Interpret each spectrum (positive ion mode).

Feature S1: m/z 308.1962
    220.0970	999 (C12H14NO3+ loss of C4H12N2)
    72.0811	586 (C4H10N+)
    308.1947	403 (C16H26N3O3+ (precursor))
    163.0390	365 (C9H7O3+)
    291.1694	250 (C16H23N2O3+ loss of NH3)
    221.1004	145
    237.1233	114 (C12H17N2O3+ loss of C4H9N)
    162.0551	77 (C9H8NO2+)
    162.0220	66
    174.0398	64
    159.0838	59
    84.0809	58 (C5H10N+)
    292.1732	56
    261.1235	52
    83.0859	49 (C6H11+)
    147.0439	45 (C9H7O2+)
    129.1384	42 (C7H17N2+)
    81.0701	40 (C6H9+)
    75.0918	39
    164.0428	36
    93.0700	34
    55.0548	31
    146.0602	30
Assignment: Composition C16H26N3O3+; not identified further. Retention time: 2.3 min.

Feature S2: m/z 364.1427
    122.0270	999 (C3H8NO2S+)
    229.0893	394 (C11H17O3S+)
    225.1122	394 (C12H17O4+)
    282.1153	293 (C14H20NO3S+ loss of CH6O4)
    202.0167	284 (C7H8NO4S+)
    364.1426	262 (C15H26NO7S+ (precursor))
    328.1208	217 (C15H22NO5S+ loss of 2 H2O)
    76.0218	202 (C2H6NS+)
    189.0910	159 (C12H13O2+)
    161.0962	144 (C11H13O+)
    72.0811	131 (C4H10N+)
    133.1012	129 (C10H13+)
    310.1096	102 (C15H20NO4S+ loss of 3 H2O)
    156.0113	102 (C6H6NO2S+)
    207.1014	97 (C12H15O3+)
    171.1491	81
    109.0284	77 (C6H5O2+)
    179.1067	74 (C11H15O2+)
    257.0838	70 (C12H17O4S+)
    300.1251	62 (C14H22NO4S+ loss of CH2O2 + H2O)
    243.1227	62 (C12H19O5+)
    105.0005	60 (C3H5O2S+)
    230.0929	59
    226.1156	56
    264.1051	55 (C14H18NO2S+)
    184.0062	52 (C7H6NO3S+)
    107.0491	52 (C7H7O+)
    275.0946	50 (C12H19O5S+ loss of C3H7NO2)
Assignment: Likely formula C15H25NO7S ([M+H]+, ion C15H26NO7S+). Class: Carboxylic acids and derivatives. Retention time: 2.3 min.

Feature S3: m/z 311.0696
    122.0270	999 (C3H8NO2S+)
    164.0376	739 (C5H10NO3S+)
    148.0393	611 (C8H6NO2+)
    146.0271	90 (C5H8NO2S+)
    76.0218	90 (C2H6NS+)
    118.0320	90 (C4H8NOS+)
    149.0429	61
    132.0114	41 (C4H6NO2S+)
    165.0412	36
    123.0310	35
    85.0285	30
Assignment: Likely formula C13H14N2O5S ([M+H]+, ion C13H15N2O5S+). Class: Carboxylic acids and derivatives. Retention time: 2.3 min.

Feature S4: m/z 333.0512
    211.0845	999 (C11H12N2NaO+)
    153.9933	910 (C4H5NNaO2S+)
    291.1447	848
    247.0510	698 (C10H12N2NaO2S+ loss of C3H2O3)
    271.0510	619 (C12H12N2NaO2S+ loss of CH2O3)
    108.0420	521 (C4H7NNaO+)
    225.0762	454 (C11H13O5+)
    302.1243	427
    139.0388	366 (C7H7O3+)
    86.0966	339
    259.1187	328
    171.0917	298 (C11H11N2+)
    84.0808	294 (C5H10N+)
    152.0318	291 (C5H7NNaO3+)
    70.0655	265 (C4H8N+)
    153.0548	264 (C8H9O3+)
    229.0413	243 (C10H10N2NaOS+)
    196.0040	236
    123.0443	209 (C7H7O2+)
    289.0612	204 (C12H14N2NaO3S+ loss of CO2)
    136.0616	180
    189.0912	164 (C12H13O2+)
    93.0700	157 (C7H9+)
    292.1472	154
    212.0871	151
    133.1012	136 (C10H13+)
    81.0700	124 (C6H9+)
    248.0541	121
Assignment: Likely formula C13H14N2O5S ([M+Na]+, ion C13H14N2NaO5S+). Class: Carboxylic acids and derivatives. This ion alone may not settle the call. Retention time: 2.3 min.

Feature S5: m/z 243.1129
    187.1230	999 (C12H15N2+ loss of C2O2)
    215.1181	720 (C13H15N2O+ loss of CO)
    160.1122	321 (C11H14N+ loss of C3HNO2)
    188.1267	160
    170.0965	141 (C12H12N+ loss of C2H3NO2)
    216.1214	123
    243.1149	112 (C14H15N2O2+ (precursor))
    91.0543	68 (C7H7+)
    86.0965	68
    84.0808	67 (C5H10N+)
    130.0864	54
    179.1068	52
    70.0654	52 (C4H8N+)
    161.1152	49
    144.1019	44
    114.0551	37
    197.1072	36
Assignment: Composition C14H15N2O2+; not identified further. Retention time: 2.3 min.
Structure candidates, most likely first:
- cyclo(6,7-en-Pro-Phe), O=C1NC(Cc2ccccc2)C(=O)N2CCC=C12 as [M+H]+ 0.14
- Penicillatide B, O=C1NC(O)(Cc2ccccc2)C(=O)N2CCCC12 as [M+H-H2O]+ 0.03
- none of these 0.83

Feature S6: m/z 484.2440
    177.0546	999 (C10H9O3+)
    220.0971	743 (C12H14NO3+)
    308.1962	446 (C16H26N3O3+)
    484.2439	391 (C26H34N3O6+ (precursor))
    322.2122	294 (C17H28N3O3+)
    163.0390	292 (C9H7O3+)
    72.0811	281
    145.0285	252
    234.1126	241
    291.1688	121 (C16H23N2O3+)
    178.0581	103
    221.1005	100
    309.1994	91
    86.0965	75
    305.1848	72
    219.1132	64
    237.1230	63
    213.1233	61
    290.1857	58
    323.2156	58
    70.0655	54
    251.1386	48
    248.1280	46 (C14H18NO3+)
    235.1155	37
    155.1181	35
    129.1386	34
    110.0713	34
    84.0810	33
Assignment: Formula C26H33N3O6, ion [M+H]+. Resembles Caffeoyl,feruloyl-spermidine (COc1cc(C=CC(=O)NCCCCNCCCNC(=O)C=Cc2ccc(O)c(O)c2)ccc1O) but not peak for peak; possibly an isomer. Compound class: Phenylpropanoids and polyketides > Cinnamic acids and derivatives. Retention time: 2.4 min.

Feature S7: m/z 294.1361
    109.1013	999 (C8H13+)
    230.1210	631 (C11H20NO2S+ loss of CH2O2 + H2O)
    258.1156	501 (C12H20NO3S+ loss of 2 H2O)
    141.0733	471 (C8H13S+)
    276.1261	392 (C12H22NO4S+ loss of H2O)
    67.0546	301 (C5H7+)
    137.0962	253 (C9H13O+)
    88.0394	241 (C3H6NO2+)
    187.0787	237 (C9H15O2S+)
    294.1370	185 (C12H24NO5S+ (precursor))
    155.1067	180 (C9H15O2+)
    159.0837	164 (C8H15OS+)
    231.1045	158 (C11H19O3S+ loss of CH5NO2)
    107.0856	158 (C8H11+)
    259.0971	153
    103.0390	136 (C4H7O3+)
    249.1641	136
    84.0809	110 (C5H10N+)
    81.0701	106 (C6H9+)
    110.1046	101
    85.0108	98 (C4H5S+)
    95.0855	95 (C7H11+)
    205.0890	95 (C9H17O3S+ loss of C3H7NO2)
    131.0164	93 (C5H7O2S+)
    120.0114	92 (C3H6NO2S+)
    132.0113	88 (C4H6NO2S+)
    105.0004	84 (C3H5O2S+)
    119.0858	81 (C9H11+)
Assignment: Likely formula C12H23NO5S ([M+H]+, ion C12H24NO5S+). Class: Carboxylic acids and derivatives. Retention time: 2.4 min.

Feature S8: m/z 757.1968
    193.0495	999 (C10H9O4+)
    161.0234	301 (C9H5O3+)
    133.0283	121 (C8H5O2+)
    194.0528	78
    283.0587	63 (C16H11O5+)
    355.1023	57 (C16H19O9+)
    391.0820	56 (C22H15O7+)
    313.0695	47 (C17H13O6+)
    86.0965	46
    70.0654	42
    337.0716	39
    367.0815	38
    325.0694	37
    379.0814	35
Assignment: Composition C36H37O18+; not identified further. Class: Flavonoids. Retention time: 2.4 min.

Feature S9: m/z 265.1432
    265.1432	999 (C15H21O4+ (precursor))
    147.0440	851 (C9H7O2+)
    193.0859	629 (C11H13O3+ loss of C4H8O)
    111.0441	523 (C6H7O2+)
    175.0754	427 (C11H11O2+ loss of C4H10O2)
    147.0804	282 (C10H11O+)
    159.1169	265 (C12H15+)
    137.0458	257
    95.0492	254 (C6H7O+)
    120.0809	245
    159.0811	238 (C11H11O+)
    105.0700	235 (C8H9+)
    109.0648	197 (C7H9O+)
    247.1315	187 (C15H19O3+ loss of H2O)
    84.0809	186
    145.1009	179 (C11H13+)
    229.1215	174 (C15H17O2+ loss of 2 H2O)
    187.1114	173 (C13H15O+ loss of C2H6O3)
    189.0909	157 (C12H13O2+ loss of C3H8O2)
    133.0649	155 (C9H9O+)
    119.0851	144 (C9H11+)
    148.0474	142
    211.1121	140 (C15H15O+ loss of 3 H2O)
    122.0715	137
    201.1275	136 (C14H17O+ loss of CH2O2 + H2O)
    95.0854	132 (C7H11+)
    83.0858	126 (C6H11+)
    118.0861	115
Assignment: Level 4: C15H21O4+. Retention time: 2.4 min.

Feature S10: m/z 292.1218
    122.0270	999 (C3H8NO2S+)
    203.0735	490 (C9H15O3S+ loss of C3H7NO2)
    171.1017	381 (C9H15O3+)
    99.0805	320 (C6H11O+)
    135.0804	275 (C9H11O+)
    153.0910	269 (C9H13O2+)
    107.0856	251 (C8H11+)
    274.1106	216 (C12H20NO4S+ loss of H2O)
    204.1020	210 (C12H14NO2+ loss of H8O3S)
    292.1216	200 (C12H22NO5S+ (precursor))
    245.0919	177
    130.0652	176 (C9H8N+)
    99.0441	146 (C5H7O2+)
    159.0918	145
    227.0816	135
    71.0858	133 (C5H11+)
    72.0810	129 (C4H10N+)
    132.0114	118 (C4H6NO2S+)
    147.0440	109 (C9H7O2+)
    76.0218	105 (C2H6NS+)
    93.0700	104 (C7H9+)
    188.0705	91 (C11H10NO2+)
    228.1054	82 (C11H18NO2S+ loss of CH2O2 + H2O)
    79.0544	77 (C6H7+)
    81.0701	73 (C6H9+)
    69.0702	72 (C5H9+)
    84.0809	70 (C5H10N+)
    117.0698	70 (C9H9+)
Assignment: Likely formula C12H21NO5S ([M+H]+, ion C12H22NO5S+). Class: Carboxylic acids and derivatives. Retention time: 2.4 min.

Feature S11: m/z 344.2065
    344.2069	999 (C17H30NO6+ (precursor))
    85.0286	669 (C4H5O2+)
    95.0856	400 (C7H11+)
    119.0856	320 (C9H11+)
    165.0911	303 (C10H13O2+)
    137.0961	267 (C9H13O+)
    239.1278	254 (C13H19O4+)
    147.0805	237 (C10H11O+)
    60.0813	225 (C3H10N+)
    86.0966	110 (C5H12N+)
    281.0805	100
    285.1335	97 (C14H21O6+ loss of C3H9N)
    267.1226	97 (C14H19O5+ loss of C3H11NO)
    309.0746	87
    144.1021	68 (C7H14NO2+)
    72.0811	58 (C4H10N+)
    183.1017	57 (C10H15O3+)
    249.0545	55
    109.1013	55 (C8H13+)
    185.1649	50
    221.0601	49
    91.0543	46 (C7H7+)
    84.0809	44 (C5H10N+)
    201.0543	43
    327.0864	40
    267.0641	40
    155.1064	39 (C9H15O2+)
    240.1311	37
Assignment: CAR 10:2;O2, C17H29NO6, [M+H]+; acylcarnitine by its class-specific fragments. Retention time: 2.5 min.

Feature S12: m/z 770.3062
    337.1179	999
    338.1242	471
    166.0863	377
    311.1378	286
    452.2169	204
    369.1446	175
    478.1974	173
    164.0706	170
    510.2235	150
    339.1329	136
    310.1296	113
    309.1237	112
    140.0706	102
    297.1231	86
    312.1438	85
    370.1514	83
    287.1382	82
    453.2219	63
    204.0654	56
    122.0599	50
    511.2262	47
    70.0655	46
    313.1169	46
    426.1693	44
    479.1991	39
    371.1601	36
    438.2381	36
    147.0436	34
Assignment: Unassigned. Retention time: 2.5 min.

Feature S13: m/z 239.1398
    134.0964	999 (C9H12N+)
    197.1284	261 (C10H17N2O2+ loss of C2H2O)
    239.1401	108 (C12H19N2O3+ (precursor))
    135.0999	101
    84.0809	78 (C5H10N+)
    130.0864	47 (C6H12NO2+)
    198.1316	34
Assignment: Likely formula C12H18N2O3 ([M+H]+, ion C12H19N2O3+). Class: Carboxylic acids and derivatives. Retention time: 2.5 min.
Structure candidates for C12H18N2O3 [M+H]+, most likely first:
- CC(=O)NC(CCCCn1cccc1)C(=O)O (in silico) 0.13
- CC(=O)c1cccn1CCCCC(N)C(=O)O (in silico) 0.06
- none of these 0.81

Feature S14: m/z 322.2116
    234.1125	999 (C13H16NO3+ loss of C4H12N2)
    177.0546	658 (C10H9O3+)
    72.0811	543 (C4H10N+)
    322.2116	524 (C17H28N3O3+ (precursor))
    305.1852	275 (C17H25N2O3+ loss of NH3)
    120.0809	208 (C8H10N+)
    235.1158	156
    251.1391	133 (C13H19N2O3+ loss of C4H9N)
    84.0810	105 (C5H10N+)
    303.1325	102
    145.0288	86 (C9H5O2+)
    81.0700	82 (C6H9+)
    258.0762	69
    109.1012	67 (C8H13+)
    178.0585	67
    306.1861	64
    95.0854	63 (C7H11+)
    93.0701	58 (C7H9+)
    136.0753	56 (C8H10NO+)
    291.0648	56
    139.0024	56
    85.0650	53 (C5H9O+)
    107.0855	52 (C8H11+)
    70.0655	51 (C4H8N+)
    166.0865	48 (C9H12NO2+)
    147.1165	46 (C11H15+)
    133.1015	46 (C10H13+)
    121.1008	44 (C9H13+)
Assignment: Composition C17H28N3O3+; not identified further. Retention time: 2.5 min.

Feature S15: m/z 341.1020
    265.0857	999 (C17H13O3+ loss of C2H4O3)
    297.1115	384 (C18H17O4+ loss of CO2)
    237.0909	343 (C16H13O2+)
    323.0911	292 (C19H15O5+ loss of H2O)
    266.0894	223
    291.0647	159 (C18H11O4+ loss of CH6O2)
    250.0624	83
    298.1153	75
    324.0945	71
    234.0671	70
    247.0753	69 (C17H11O2+ loss of C2H6O4)
    282.0882	69
    238.0946	60
    233.0597	60 (C16H9O2+)
    308.0674	54
    263.0703	53 (C17H11O3+ loss of C2H6O3)
    86.0965	52
    205.0649	49 (C15H9O+)
    219.0806	43 (C16H11O+)
    309.0746	38
    292.0685	37
    341.1030	32 (C19H17O6+ (precursor))
    222.0678	31
Assignment: Likely formula C19H16O6 ([M+H]+, ion C19H17O6+). Retention time: 2.6 min.

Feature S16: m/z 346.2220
    85.0285	999 (C4H5O2+)
    346.2225	823 (C17H32NO6+ (precursor))
    241.1434	585 (C13H21O4+)
    139.1117	268 (C9H15O+)
    60.0812	188 (C3H10N+)
    273.1848	146
    121.0648	98 (C8H9O+)
    242.1468	97
    81.0701	90 (C6H9+)
    255.1740	88
    121.1013	82 (C9H13+)
    93.0700	81 (C7H9+)
    95.0856	80 (C7H11+)
    84.0809	76 (C5H10N+)
    291.1953	69
    107.0857	65 (C8H11+)
    119.0856	62 (C9H11+)
    97.1012	61 (C7H13+)
    287.1479	60 (C14H23O6+ loss of C3H9N)
    69.0702	58 (C5H9+)
    125.0961	56 (C8H13O+)
    205.1230	56
    157.1227	52 (C9H17O2+)
    144.1024	50 (C7H14NO2+)
    137.0962	48 (C9H13O+)
    67.0546	48 (C5H7+)
    109.1012	48 (C8H13+)
    111.1168	47 (C8H15+)
Assignment: CAR 10:1;O2, C17H31NO6, [M+H]+; acylcarnitine by its class-specific fragments. Only the carbons, unsaturation and extra oxygens of the chain are known. Retention time: 2.6 min.

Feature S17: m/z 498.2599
    177.0546	999 (C10H9O3+ feruloyl acylium)
    234.1124	577 (C13H16NO3+ from *CCCNC(=O)C=Cc1ccc(O)c(OC)c1)
    322.2121	417 (C17H28N3O3+)
    498.2597	251 (C27H36N3O6+ (precursor))
    145.0284	226 (C9H5O2+)
    72.0811	158
    305.1837	103
    178.0580	94
    323.2153	82
    304.2011	72
    235.1156	71
    251.1389	55
    233.1283	53
    248.1279	35
Assignment: C27H35N3O6, seen as [M+H]+. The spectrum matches Di-feruloyl-spermidine, COc1cc(C=CC(=O)NCCCCNCCCNC(=O)C=Cc2ccc(O)c(OC)c2)ccc1O (MSI level 2). Class: Phenols. Retention time: 2.6 min.

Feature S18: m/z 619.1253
    413.0690	999 (C10H22O15P+)
    203.0314	987 (C4H12O7P+)
    229.0471	939 (C6H14O7P+)
    207.0652	907 (C11H11O4+)
    175.0389	627 (C10H7O3+)
    181.0495	552 (C9H9O4+)
    147.0442	245 (C9H7O2+)
    414.0722	183
    119.0493	165 (C8H7O+)
    395.0588	154 (C10H20O14P+)
    215.0156	150 (C3H7N2O9+)
    70.0656	144 (C4H8N+)
    86.0965	116 (C5H12N+)
    204.0353	104
    230.0508	104
    208.0683	94
    233.0266	79
    72.0811	71 (C4H10N+)
    176.0430	62
    619.1258	38 (C16H32N2O21P+ (precursor))
    84.0809	37
    120.0809	36
    116.0704	33
    91.0540	32
    130.0862	31
Assignment: Level 4: C16H32N2O21P+. Retention time: 2.6 min.

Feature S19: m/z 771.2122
    207.0652	999 (C11H11O4+)
    175.0390	387 (C10H7O3+)
    208.0687	108
    147.0440	89 (C9H7O2+)
    283.0597	56 (C16H11O5+)
    119.0491	56 (C8H7O+)
    369.1183	43 (C17H21O9+)
    337.0705	43 (C19H13O6+)
    176.0424	41
    249.0757	37
    367.0816	33
    313.0702	30
Assignment: Composition C37H39O18+; not identified further. Class: Flavonoids. Retention time: 2.6 min.

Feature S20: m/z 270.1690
    252.1594	999 (C14H22NO3+ loss of H2O)
    270.1694	864 (C14H24NO4+ (precursor))
    253.1627	201
    95.0855	117 (C7H11+)
    145.1013	81 (C11H13+)
    107.0857	79 (C8H11+)
    81.0701	77 (C6H9+)
    84.0810	77 (C5H10N+)
    241.1951	75
    234.1487	69 (C14H20NO2+ loss of 2 H2O)
    143.0856	68 (C11H11+)
    93.0699	67 (C7H9+)
    110.0599	65 (C6H8NO+)
    251.1810	61
    215.1440	60
    147.1170	59 (C11H15+)
    158.1172	56 (C8H16NO2+)
    138.0913	56 (C8H12NO+)
    155.0853	55 (C12H11+)
    105.0698	53 (C8H9+)
    224.1649	52 (C13H22NO2+ loss of CH2O2)
    109.1011	52 (C8H13+)
    208.1333	48 (C12H18NO2+ loss of C2H6O2)
    215.0702	47
    69.0702	46 (C5H9+)
    153.0180	46
    67.0546	45 (C5H7+)
    136.0756	44 (C8H10NO+)
Assignment: Composition C14H24NO4+; not identified further. Retention time: 2.6 min.

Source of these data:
Organism or sample type: Mus musculus
Instrument: Q Exactive
Study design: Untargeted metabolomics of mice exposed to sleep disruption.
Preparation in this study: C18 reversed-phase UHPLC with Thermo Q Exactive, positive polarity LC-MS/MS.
Treatment: sleep disruption (group not specified)
Method: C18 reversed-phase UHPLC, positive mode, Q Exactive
Strain: C57BL/6N
Title: ONR MouseStudy
